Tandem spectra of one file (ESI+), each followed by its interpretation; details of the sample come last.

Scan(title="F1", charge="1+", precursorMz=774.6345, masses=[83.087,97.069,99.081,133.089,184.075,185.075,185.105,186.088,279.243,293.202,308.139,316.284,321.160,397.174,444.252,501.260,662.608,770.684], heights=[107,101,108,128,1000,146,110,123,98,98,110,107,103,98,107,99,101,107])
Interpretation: [M+H]+ of PC O-36:1, C44H88NO7P (rule-based lipid annotation). RT 11.0 min.
Peaks: 83.087 = C6H11+ | 99.081 = C6H11O+ | 184.075 = C12H10NO+ | 186.088 = C5H17NO4P+ | 316.284 = C18H38NO3+ | 321.160 = C18H26O3P+ | 662.608 = C42H80NO4+

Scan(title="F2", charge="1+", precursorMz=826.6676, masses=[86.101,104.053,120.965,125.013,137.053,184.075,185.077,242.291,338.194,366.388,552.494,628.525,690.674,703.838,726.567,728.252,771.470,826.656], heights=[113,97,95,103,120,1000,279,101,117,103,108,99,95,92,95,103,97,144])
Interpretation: Level 3: PC O-40:3 | C48H92NO7P | [M+H]+. RT 7.9 min.

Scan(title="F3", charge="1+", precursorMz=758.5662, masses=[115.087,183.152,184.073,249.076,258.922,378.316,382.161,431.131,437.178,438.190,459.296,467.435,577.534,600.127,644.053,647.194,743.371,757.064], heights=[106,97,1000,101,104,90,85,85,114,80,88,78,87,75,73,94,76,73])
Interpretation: [M+H]+ of PC 34:2, C42H80NO8P (rule-based lipid annotation). RT 6.3 min.
Peaks: 184.073 = C5H15NO4P+ | 249.076 = C13H13O5+

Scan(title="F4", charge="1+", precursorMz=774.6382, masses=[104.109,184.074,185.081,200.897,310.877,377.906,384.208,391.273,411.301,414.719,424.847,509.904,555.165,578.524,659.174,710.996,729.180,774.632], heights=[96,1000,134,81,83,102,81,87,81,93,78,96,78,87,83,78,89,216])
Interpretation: Level 3: PC O-36:1 | C44H88NO7P | [M+H]+. Only the total of carbons and double bonds is known. RT 7.1 min.
Peaks: 184.074 = C5H15NO4P+ | 185.081 = C9H13O4+ | 411.301 = C24H44O3P+ | 578.524 = C33H73NO4P+ | 774.632 = precursor

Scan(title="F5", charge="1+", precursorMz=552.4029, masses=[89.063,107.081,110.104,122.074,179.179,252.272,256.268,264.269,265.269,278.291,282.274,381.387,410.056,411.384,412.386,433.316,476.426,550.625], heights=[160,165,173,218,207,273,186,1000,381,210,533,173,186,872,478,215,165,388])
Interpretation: Fragments are those of a lysophosphatidylethanolamine. Mass fits LPE 23:0, C28H58NO7P, as [M+H]+. The spectrum gives chain length, not branching or attachment site. RT 9.4 min.
Peaks: 179.179 = C13H23+ | 264.269 = C18H34N+ | 411.384 = C26H51O3+

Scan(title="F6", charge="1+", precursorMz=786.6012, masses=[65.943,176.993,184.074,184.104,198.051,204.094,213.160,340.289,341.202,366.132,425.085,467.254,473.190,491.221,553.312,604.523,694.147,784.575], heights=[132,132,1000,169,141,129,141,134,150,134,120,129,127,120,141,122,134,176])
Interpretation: phosphatidylcholine; PC 36:2; C44H84NO8P; [M+H]+. RT 7.0 min.
Peaks: 184.074 = C5H15NO4P+

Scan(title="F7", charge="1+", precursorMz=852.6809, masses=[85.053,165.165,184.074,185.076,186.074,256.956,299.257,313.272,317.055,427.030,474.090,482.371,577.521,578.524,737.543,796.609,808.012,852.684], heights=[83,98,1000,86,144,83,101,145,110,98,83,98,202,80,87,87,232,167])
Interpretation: Lipid: PC O-42:4 (C50H94NO7P, [M+H]+). RT 8.5 min.
Peaks: 165.165 = C12H21+ | 299.257 = C18H35O3+ | 313.272 = C19H37O3+ | 577.521 = C37H69O4+ | 737.543 = C43H78O7P+ | 852.684 = precursor

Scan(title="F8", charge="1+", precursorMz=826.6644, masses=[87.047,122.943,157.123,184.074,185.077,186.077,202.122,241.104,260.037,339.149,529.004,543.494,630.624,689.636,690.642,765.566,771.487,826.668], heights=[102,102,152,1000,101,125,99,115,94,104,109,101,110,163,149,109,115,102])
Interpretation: ether phosphatidylcholine; PC O-40:3; C48H92NO7P; [M+H]+. Sum composition; the individual chains are not resolved. RT 7.9 min.
Peaks: 157.123 = C9H17O2+ | 184.074 = C5H15NO4P+ | 202.122 = C13H16NO+ | 690.642 = C44H84NO4+ | 826.668 = precursor

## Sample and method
Study organism: Homo sapiens
Mass spectrometer: maXis
Preparation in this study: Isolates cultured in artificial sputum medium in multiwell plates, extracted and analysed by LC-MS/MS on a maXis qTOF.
Medium: artificial sputum medium
Material: culture
Study: CF Strains ASM Media
